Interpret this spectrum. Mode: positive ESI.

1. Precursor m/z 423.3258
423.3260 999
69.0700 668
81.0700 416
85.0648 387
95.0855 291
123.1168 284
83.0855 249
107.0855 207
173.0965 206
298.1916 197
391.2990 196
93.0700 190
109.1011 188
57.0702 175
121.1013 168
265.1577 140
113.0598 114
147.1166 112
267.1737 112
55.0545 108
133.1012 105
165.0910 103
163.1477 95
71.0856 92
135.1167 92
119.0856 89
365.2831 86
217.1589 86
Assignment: Composition C29H43O2+; not identified further. Confidence 0.99. Elutes at 9.3 min.
Annotated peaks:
- 423.3260 = C29H43O2+ precursor
- 391.2990 = C28H39O+
- 365.2831 = C26H37O+
- 267.1737 = C19H23O+
- 217.1589 = C15H21O+
- 173.0965 = C12H13O+
- 165.0910 = C10H13O2+
- 163.1477 = C12H19+
- 147.1166 = C11H15+
- 135.1167 = C10H15+
- 133.1012 = C10H13+
- 123.1168 = C9H15+
- 121.1013 = C9H13+
- 119.0856 = C9H11+
- 113.0598 = C6H9O2+
- 109.1011 = C8H13+
- 107.0855 = C8H11+
- 95.0855 = C7H11+
- 93.0700 = C7H9+
- 85.0648 = C5H9O+
- 83.0855 = C6H11+
- 81.0700 = C6H9+
- 71.0856 = C5H11+
- 69.0700 = C5H9+
- 57.0702 = C4H9+
- 55.0545 = C4H7+

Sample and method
Species: Alternaria
Mass spectrometer: Q Exactive
Study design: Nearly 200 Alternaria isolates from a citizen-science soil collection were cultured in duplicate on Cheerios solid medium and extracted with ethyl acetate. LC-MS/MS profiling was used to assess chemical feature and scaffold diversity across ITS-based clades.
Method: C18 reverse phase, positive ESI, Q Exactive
Extract: ethyl acetate
Material: fungal culture extract
Time: 3 weeks
Study: Chemical and Genetic Fungal Diversity
Accession: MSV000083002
